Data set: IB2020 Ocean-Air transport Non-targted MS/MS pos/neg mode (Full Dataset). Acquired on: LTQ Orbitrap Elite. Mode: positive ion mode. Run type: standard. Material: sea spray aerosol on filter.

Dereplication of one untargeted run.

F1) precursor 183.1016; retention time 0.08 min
1) 105.0331 : 100 (C7H5O+ (loss of C3H10O2))
2) 123.0796 : 9 (C8H11O+ (loss of C2H4O2))
3) 137.0954 : 8 (C9H13O+ (loss of CH2O2))
4) 141.0536 : 5 (C7H9O3+ (loss of C3H6))
5) 165.0899 : 7 (C10H13O2+ (loss of H2O))
6) 183.1040 : 20
Which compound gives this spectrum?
C10H15O3+; most likely C10H14O3 as [M+H]+. No structure assigned. (p = 0.95)

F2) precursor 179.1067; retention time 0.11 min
1) 79.0548 : 3 (C6H7+ (loss of C5H8O2))
2) 100.8890 : 3
3) 133.0277 : 5
4) 133.0644 : 8 (C9H9O+ (loss of C2H6O))
5) 133.1005 : 9 (C10H13+ (loss of CH2O2))
6) 137.0590 : 7 (C8H9O2+ (loss of C3H6))
7) 137.0958 : 14 (C9H13O+ (loss of C2H2O))
8) 143.9817 : 3
9) 151.0389 : 6
10) 151.0752 : 8 (C9H11O2+ (loss of C2H4))
11) 151.1122 : 5 (C10H15O+ (loss of CO))
12) 161.0590 : 5
13) 161.0955 : 9 (C11H13O+ (loss of H2O))
14) 179.1061 : 100 (C11H15O2+ precursor)
What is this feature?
The ion is C11H15O2+. (p = 1.00)

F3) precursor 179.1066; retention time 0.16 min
1) 105.0699 : 4 (C8H9+ (loss of C3H6O2))
2) 109.0645 : 5 (C7H9O+ (loss of C4H6O))
3) 119.0854 : 5 (C9H11+ (loss of C2H4O2))
4) 121.0642 : 9 (C8H9O+ (loss of C3H6O))
5) 133.0285 : 5
6) 133.1011 : 4 (C10H13+ (loss of CH2O2))
7) 137.0592 : 12 (C8H9O2+ (loss of C3H6))
8) 137.0956 : 12 (C9H13O+ (loss of C2H2O))
9) 151.0383 : 5
10) 151.0750 : 9 (C9H11O2+ (loss of C2H4))
11) 151.1110 : 5 (C10H15O+ (loss of CO))
12) 161.0591 : 8
13) 161.0954 : 13 (C11H13O+ (loss of H2O))
14) 179.1057 : 100 (C11H15O2+ precursor)
Best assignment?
The ion is C11H15O2+. (p = 1.00)

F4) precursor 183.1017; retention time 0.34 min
1) 105.0330 : 100 (C7H5O+ (loss of C3H10O2))
2) 123.0797 : 9 (C8H11O+ (loss of C2H4O2))
3) 137.0586 : 5 (C8H9O2+ (loss of C2H6O))
4) 137.0953 : 6 (C9H13O+ (loss of CH2O2))
5) 165.0907 : 5 (C10H13O2+ (loss of H2O))
6) 183.1030 : 15 (C10H15O3+ precursor)
Identity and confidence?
C10H15O3+; most likely C10H14O3 as [M+H]+. No structure assigned. (p = 0.96)

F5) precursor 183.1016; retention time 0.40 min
1) 105.0331 : 100 (C7H5O+ (loss of C3H10O2))
2) 123.0799 : 9 (C8H11O+ (loss of C2H4O2))
3) 137.0958 : 8 (C9H13O+ (loss of CH2O2))
4) 183.1036 : 15
Annotation?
C10H15O3+; most likely C10H14O3 as [M+H]+. No structure assigned. (p = 0.96)

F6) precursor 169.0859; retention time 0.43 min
1) 57.0717 : 5
2) 81.0696 : 11 (C6H9+ (loss of C3H4O3))
3) 106.9877 : 6
4) 109.0642 : 32 (C7H9O+ (loss of C2H4O2))
5) 111.0435 : 11 (C6H7O2+ (loss of C3H6O))
6) 113.0591 : 6 (C6H9O2+ (loss of C3H4O))
7) 123.0804 : 30 (C8H11O+ (loss of CH2O2))
8) 125.0589 : 5 (C7H9O2+ (loss of C2H4O))
9) 127.0747 : 6 (C7H11O2+ (loss of C2H2O))
10) 135.0421 : 5
11) 141.0539 : 13 (C7H9O3+ (loss of C2H4))
12) 141.0907 : 10 (C8H13O2+ (loss of CO))
13) 151.0742 : 16 (C9H11O2+ (loss of H2O))
14) 169.0850 : 100 (C9H13O3+ precursor)
What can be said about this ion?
C9H13O3+; most likely C9H12O3 as [M+H]+. No structure assigned. (p = 0.83).
Chance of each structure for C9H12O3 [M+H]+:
- 3-methyl-2-(3-oxobutyl)-2H-furan-5-one, CC(=O)CCC1OC(=O)C=C1C (0.13)
- 3,5-dimethyl-5-(2-oxopropyl)furan-2-one, CC(=O)CC1(C)C=C(C)C(=O)O1 (0.04)
- 8-oxaspiro[4.5]decane-7,9-dione, O=C1CC2(CCCC2)CC(=O)O1 (0.03)
- not listed (0.80)

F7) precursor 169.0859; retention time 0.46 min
1) 60.9299 : 5
2) 74.0539 : 5
3) 81.0698 : 6 (C6H9+ (loss of C3H4O3))
4) 99.8599 : 5
5) 109.0642 : 38 (C7H9O+ (loss of C2H4O2))
6) 111.0435 : 13 (C6H7O2+ (loss of C3H6O))
7) 123.0434 : 5 (C7H7O2+ (loss of C2H6O))
8) 123.0802 : 26 (C8H11O+ (loss of CH2O2))
9) 128.9223 : 5
10) 136.0849 : 5
11) 141.0540 : 9 (C7H9O3+ (loss of C2H4))
12) 151.0379 : 9
13) 151.0746 : 17 (C9H11O2+ (loss of H2O))
14) 169.0851 : 100 (C9H13O3+ precursor)
What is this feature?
C9H13O3+; most likely C9H12O3 as [M+H]+. No structure assigned. (p = 0.81).
Chance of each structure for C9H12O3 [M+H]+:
- 3-methyl-2-(3-oxobutyl)-2H-furan-5-one, CC(=O)CCC1OC(=O)C=C1C (0.13)
- 3,5-dimethyl-5-(2-oxopropyl)furan-2-one, CC(=O)CC1(C)C=C(C)C(=O)O1 (0.04)
- 8-oxaspiro[4.5]decane-7,9-dione, O=C1CC2(CCCC2)CC(=O)O1 (0.03)
- not listed (0.80)

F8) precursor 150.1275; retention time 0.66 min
1) 91.0537 : 58 (C7H7+ (loss of C3H9N))
2) 119.0851 : 84 (C9H11+ (loss of CH5N))
3) 150.1272 : 100 (C10H16N+ precursor)
What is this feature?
The ion is C10H16N+. (p = 1.00)

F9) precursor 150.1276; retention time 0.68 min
1) 91.0538 : 60 (C7H7+ (loss of C3H9N))
2) 119.0851 : 84 (C9H11+ (loss of CH5N))
3) 150.1273 : 100 (C10H16N+ precursor)
Annotation?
The ion is C10H16N+. Likely class: Benzene and substituted derivatives. (p = 1.00)

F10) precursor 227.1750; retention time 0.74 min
1) 100.1116 : 65 (C6H14N+ (loss of C6H9NO2))
2) 209.1642 : 43 (C12H21N2O+ (loss of H2O))
3) 227.1747 : 100 (C12H23N2O2+ precursor)
What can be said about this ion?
The ion is C12H23N2O2+. (p = 1.00)

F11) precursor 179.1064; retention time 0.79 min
1) 95.0855 : 3 (C7H11+ (loss of C4H4O2))
2) 105.0694 : 3 (C8H9+ (loss of C3H6O2))
3) 119.0850 : 5 (C9H11+ (loss of C2H4O2))
4) 121.0645 : 3 (C8H9O+ (loss of C3H6O))
5) 133.0644 : 4 (C9H9O+ (loss of C2H6O))
6) 133.1007 : 7 (C10H13+ (loss of CH2O2))
7) 137.0594 : 5 (C8H9O2+ (loss of C3H6))
8) 137.0957 : 25 (C9H13O+ (loss of C2H2O))
9) 151.0746 : 7 (C9H11O2+ (loss of C2H4))
10) 151.1118 : 7 (C10H15O+ (loss of CO))
11) 155.9743 : 10
12) 161.0597 : 6
13) 161.0956 : 12 (C11H13O+ (loss of H2O))
14) 179.1060 : 100 (C11H15O2+ precursor)
Annotation?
The ion is C11H15O2+. (p = 1.00)

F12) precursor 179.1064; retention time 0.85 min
1) 109.0643 : 3 (C7H9O+ (loss of C4H6O))
2) 119.0850 : 4 (C9H11+ (loss of C2H4O2))
3) 123.0795 : 3 (C8H11O+ (loss of C3H4O))
4) 133.0641 : 3 (C9H9O+ (loss of C2H6O))
5) 133.1007 : 7 (C10H13+ (loss of CH2O2))
6) 135.0795 : 3 (C9H11O+ (loss of C2H4O))
7) 137.0592 : 5 (C8H9O2+ (loss of C3H6))
8) 137.0957 : 28 (C9H13O+ (loss of C2H2O))
9) 151.0752 : 6 (C9H11O2+ (loss of C2H4))
10) 151.1109 : 4 (C10H15O+ (loss of CO))
11) 155.9740 : 8
12) 161.0593 : 8
13) 161.0956 : 14 (C11H13O+ (loss of H2O))
14) 179.1060 : 100 (C11H15O2+ precursor)
What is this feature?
The ion is C11H15O2+. (p = 1.00)

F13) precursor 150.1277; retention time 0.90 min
1) 91.0537 : 52 (C7H7+ (loss of C3H9N))
2) 105.9623 : 5
3) 119.0851 : 81 (C9H11+ (loss of CH5N))
4) 150.1272 : 100 (C10H16N+ precursor)
Identity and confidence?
The ion is C10H16N+. Likely class: Benzene and substituted derivatives. (p = 1.00)

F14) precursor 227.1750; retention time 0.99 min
1) 100.1115 : 65 (C6H14N+ (loss of C6H9NO2))
2) 123.0796 : 3 (C8H11O+ (loss of C4H12N2O))
3) 209.1641 : 43 (C12H21N2O+ (loss of H2O))
4) 227.1746 : 100 (C12H23N2O2+ precursor)
Identity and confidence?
The ion is C12H23N2O2+. (p = 1.00)

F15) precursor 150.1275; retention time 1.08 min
1) 91.0537 : 60 (C7H7+ (loss of C3H9N))
2) 116.9657 : 12
3) 119.0850 : 85 (C9H11+ (loss of CH5N))
4) 139.9816 : 10
5) 150.1272 : 100 (C10H16N+ precursor)
Best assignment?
The ion is C10H16N+. (p = 1.00)

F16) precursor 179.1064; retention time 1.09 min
1) 95.0845 : 3 (C7H11+ (loss of C4H4O2))
2) 109.1001 : 3 (C8H13+ (loss of C3H2O2))
3) 119.0845 : 4 (C9H11+ (loss of C2H4O2))
4) 121.0635 : 3 (C8H9O+ (loss of C3H6O))
5) 133.0636 : 3 (C9H9O+ (loss of C2H6O))
6) 133.1003 : 7 (C10H13+ (loss of CH2O2))
7) 137.0593 : 5 (C8H9O2+ (loss of C3H6))
8) 137.0956 : 23 (C9H13O+ (loss of C2H2O))
9) 151.0746 : 6 (C9H11O2+ (loss of C2H4))
10) 151.1112 : 5 (C10H15O+ (loss of CO))
11) 155.9742 : 7
12) 161.0591 : 9
13) 161.0958 : 13 (C11H13O+ (loss of H2O))
14) 179.1060 : 100 (C11H15O2+ precursor)
Annotation?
The ion is C11H15O2+. (p = 1.00)

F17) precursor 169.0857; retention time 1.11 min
1) 81.0696 : 10 (C6H9+ (loss of C3H4O3))
2) 95.0848 : 5 (C7H11+ (loss of C2H2O3))
3) 109.0273 : 5 (C6H5O2+ (loss of C3H8O))
4) 109.0643 : 60 (C7H9O+ (loss of C2H4O2))
5) 111.0436 : 11 (C6H7O2+ (loss of C3H6O))
6) 123.0800 : 40 (C8H11O+ (loss of CH2O2))
7) 125.0582 : 4
8) 127.0751 : 15 (C7H11O2+ (loss of C2H2O))
9) 141.0538 : 10 (C7H9O3+ (loss of C2H4))
10) 141.0905 : 14 (C8H13O2+ (loss of CO))
11) 151.0746 : 20 (C9H11O2+ (loss of H2O))
12) 151.1107 : 3
13) 169.0850 : 100 (C9H13O3+ precursor)
Best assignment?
The ion is C9H13O3+. (p = 1.00)

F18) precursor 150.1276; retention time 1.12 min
1) 91.0537 : 60 (C7H7+ (loss of C3H9N))
2) 116.9657 : 14
3) 119.0850 : 89 (C9H11+ (loss of CH5N))
4) 139.9815 : 11
5) 150.1272 : 100 (C10H16N+ precursor)
What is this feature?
The ion is C10H16N+. (p = 1.00)

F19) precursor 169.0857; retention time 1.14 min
1) 81.0696 : 10 (C6H9+ (loss of C3H4O3))
2) 95.0495 : 3 (C6H7O+ (loss of C3H6O2))
3) 95.0855 : 4 (C7H11+ (loss of C2H2O3))
4) 99.0440 : 3 (C5H7O2+ (loss of C4H6O))
5) 109.0287 : 5 (C6H5O2+ (loss of C3H8O))
6) 109.0643 : 45 (C7H9O+ (loss of C2H4O2))
7) 111.0439 : 11 (C6H7O2+ (loss of C3H6O))
8) 113.0597 : 3 (C6H9O2+ (loss of C3H4O))
9) 123.0801 : 43 (C8H11O+ (loss of CH2O2))
10) 127.0748 : 14 (C7H11O2+ (loss of C2H2O))
11) 141.0543 : 12 (C7H9O3+ (loss of C2H4))
12) 141.0906 : 12 (C8H13O2+ (loss of CO))
13) 151.0751 : 24 (C9H11O2+ (loss of H2O))
14) 169.0860 : 100 (C9H13O3+ precursor)
Identity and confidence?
The ion is C9H13O3+. (p = 1.00)

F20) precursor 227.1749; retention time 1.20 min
1) 100.1115 : 63 (C6H14N+ (loss of C6H9NO2))
2) 209.1640 : 42 (C12H21N2O+ (loss of H2O))
3) 227.1745 : 100 (C12H23N2O2+ precursor)
Identity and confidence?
The ion is C12H23N2O2+. (p = 1.00)

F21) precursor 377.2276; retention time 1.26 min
1) 126.1273 : 100 (C8H16N+)
2) 359.2166 : 27 (C17H31N2O6+ (loss of H2O))
3) 377.2274 : 53 (C17H33N2O7+ precursor)
What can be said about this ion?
C17H33N2O7+; most likely C17H32N2O7 as [M+H]+. No structure assigned. Likely class: Carboxylic acids and derivatives. (p = 0.75).
Chance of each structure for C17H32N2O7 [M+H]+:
- CCCC1CC(C(=O)NC(C(C)O)C2OC(O)C(O)C(O)C2O)N(C)C1 (0.11)
- not listed (0.89)

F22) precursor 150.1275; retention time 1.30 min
1) 91.0537 : 57 (C7H7+ (loss of C3H9N))
2) 116.9657 : 14
3) 119.0850 : 81 (C9H11+ (loss of CH5N))
4) 139.9816 : 12
5) 150.1272 : 100 (C10H16N+ precursor)
What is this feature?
The ion is C10H16N+. Likely class: Benzene and substituted derivatives. (p = 1.00)

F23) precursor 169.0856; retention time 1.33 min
1) 81.0695 : 8 (C6H9+ (loss of C3H4O3))
2) 95.0849 : 6 (C7H11+ (loss of C2H2O3))
3) 109.0643 : 52 (C7H9O+ (loss of C2H4O2))
4) 111.0434 : 13 (C6H7O2+ (loss of C3H6O))
5) 113.0587 : 2 (C6H9O2+ (loss of C3H4O))
6) 123.0800 : 35 (C8H11O+ (loss of CH2O2))
7) 123.1162 : 3
8) 127.0749 : 14 (C7H11O2+ (loss of C2H2O))
9) 141.0544 : 10 (C7H9O3+ (loss of C2H4))
10) 141.0905 : 10 (C8H13O2+ (loss of CO))
11) 151.0747 : 19 (C9H11O2+ (loss of H2O))
12) 152.1171 : 2
13) 169.0849 : 100 (C9H13O3+ precursor)
Best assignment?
The ion is C9H13O3+. (p = 1.00)

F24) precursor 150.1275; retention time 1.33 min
1) 91.0537 : 59 (C7H7+ (loss of C3H9N))
2) 105.9625 : 4
3) 116.9656 : 15
4) 119.0850 : 90 (C9H11+ (loss of CH5N))
5) 139.9817 : 13
6) 150.1271 : 100 (C10H16N+ precursor)
Which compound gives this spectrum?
The ion is C10H16N+. Likely class: Benzene and substituted derivatives. (p = 1.00)

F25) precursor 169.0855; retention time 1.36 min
1) 81.0699 : 5 (C6H9+ (loss of C3H4O3))
2) 95.0853 : 4 (C7H11+ (loss of C2H2O3))
3) 99.0436 : 5 (C5H7O2+ (loss of C4H6O))
4) 99.0799 : 3 (C6H11O+ (loss of C3H2O2))
5) 105.0691 : 2 (C8H9+ (loss of CH2O2 + H2O))
6) 109.0642 : 45 (C7H9O+ (loss of C2H4O2))
7) 111.0434 : 12 (C6H7O2+ (loss of C3H6O))
8) 113.0591 : 2 (C6H9O2+ (loss of C3H4O))
9) 123.0799 : 37 (C8H11O+ (loss of CH2O2))
10) 127.0747 : 19 (C7H11O2+ (loss of C2H2O))
11) 141.0537 : 8 (C7H9O3+ (loss of C2H4))
12) 141.0908 : 11 (C8H13O2+ (loss of CO))
13) 151.0747 : 20 (C9H11O2+ (loss of H2O))
14) 169.0853 : 100 (C9H13O3+ precursor)
Annotation?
The ion is C9H13O3+. (p = 1.00)

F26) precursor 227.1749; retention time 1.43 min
1) 100.1114 : 73 (C6H14N+ (loss of C6H9NO2))
2) 209.1639 : 45 (C12H21N2O+ (loss of H2O))
3) 227.1743 : 100 (C12H23N2O2+ precursor)
What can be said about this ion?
The ion is C12H23N2O2+. (p = 1.00)

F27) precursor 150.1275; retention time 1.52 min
1) 91.0537 : 54 (C7H7+ (loss of C3H9N))
2) 116.9658 : 16
3) 119.0850 : 78 (C9H11+ (loss of CH5N))
4) 139.9816 : 14
5) 150.1272 : 100 (C10H16N+ precursor)
Which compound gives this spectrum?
The ion is C10H16N+. Likely class: Benzene and substituted derivatives. (p = 1.00)

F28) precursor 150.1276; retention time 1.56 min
1) 91.0537 : 55 (C7H7+ (loss of C3H9N))
2) 116.9657 : 19
3) 119.0850 : 86 (C9H11+ (loss of CH5N))
4) 139.9815 : 15
5) 150.1272 : 100 (C10H16N+ precursor)
Annotation?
The ion is C10H16N+. Likely class: Benzene and substituted derivatives. (p = 1.00)

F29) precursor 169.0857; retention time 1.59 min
1) 70.9710 : 2
2) 81.0695 : 7 (C6H9+ (loss of C3H4O3))
3) 95.0850 : 6 (C7H11+ (loss of C2H2O3))
4) 109.0278 : 4 (C6H5O2+ (loss of C3H8O))
5) 109.0642 : 50 (C7H9O+ (loss of C2H4O2))
6) 111.0438 : 11 (C6H7O2+ (loss of C3H6O))
7) 117.1143 : 2
8) 123.0800 : 38 (C8H11O+ (loss of CH2O2))
9) 127.0750 : 16 (C7H11O2+ (loss of C2H2O))
10) 141.0544 : 10 (C7H9O3+ (loss of C2H4))
11) 141.0900 : 11 (C8H13O2+ (loss of CO))
12) 150.9855 : 2
13) 151.0748 : 22 (C9H11O2+ (loss of H2O))
14) 169.0851 : 100 (C9H13O3+ precursor)
What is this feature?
The ion is C9H13O3+. (p = 1.00)

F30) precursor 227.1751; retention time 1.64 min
1) 100.1116 : 72 (C6H14N+ (loss of C6H9NO2))
2) 123.0800 : 3 (C8H11O+ (loss of C4H12N2O))
3) 209.1642 : 39 (C12H21N2O+ (loss of H2O))
4) 227.1748 : 100 (C12H23N2O2+ precursor)
Identity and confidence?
The ion is C12H23N2O2+. (p = 1.00)

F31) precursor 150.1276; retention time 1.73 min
1) 91.0537 : 52 (C7H7+ (loss of C3H9N))
2) 116.9656 : 20
3) 119.0850 : 80 (C9H11+ (loss of CH5N))
4) 139.9817 : 16
5) 150.1272 : 100 (C10H16N+ precursor)
What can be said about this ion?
The ion is C10H16N+. Likely class: Benzene and substituted derivatives. (p = 1.00)

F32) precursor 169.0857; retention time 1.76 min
1) 60.0692 : 2
2) 81.0692 : 9 (C6H9+ (loss of C3H4O3))
3) 95.0851 : 2 (C7H11+ (loss of C2H2O3))
4) 109.0642 : 48 (C7H9O+ (loss of C2H4O2))
5) 111.0432 : 7 (C6H7O2+ (loss of C3H6O))
6) 113.0593 : 2 (C6H9O2+ (loss of C3H4O))
7) 123.0799 : 36 (C8H11O+ (loss of CH2O2))
8) 123.1164 : 2
9) 127.0747 : 16 (C7H11O2+ (loss of C2H2O))
10) 141.0539 : 10 (C7H9O3+ (loss of C2H4))
11) 141.0699 : 3
12) 141.0904 : 13 (C8H13O2+ (loss of CO))
13) 151.0744 : 20 (C9H11O2+ (loss of H2O))
14) 169.0851 : 100 (C9H13O3+ precursor)
Which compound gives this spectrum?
The ion is C9H13O3+. (p = 1.00)

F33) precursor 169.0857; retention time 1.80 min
1) 81.0701 : 6 (C6H9+ (loss of C3H4O3))
2) 95.0854 : 4 (C7H11+ (loss of C2H2O3))
3) 109.0643 : 45 (C7H9O+ (loss of C2H4O2))
4) 111.0436 : 10 (C6H7O2+ (loss of C3H6O))
5) 116.9665 : 2
6) 123.0800 : 37 (C8H11O+ (loss of CH2O2))
7) 125.0595 : 2 (C7H9O2+ (loss of C2H4O))
8) 127.0748 : 16 (C7H11O2+ (loss of C2H2O))
9) 141.0543 : 9 (C7H9O3+ (loss of C2H4))
10) 141.0910 : 10 (C8H13O2+ (loss of CO))
11) 151.0387 : 4
12) 151.0747 : 21 (C9H11O2+ (loss of H2O))
13) 154.0778 : 2
14) 169.0860 : 100 (C9H13O3+ precursor)
Identity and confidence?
The ion is C9H13O3+. (p = 1.00)
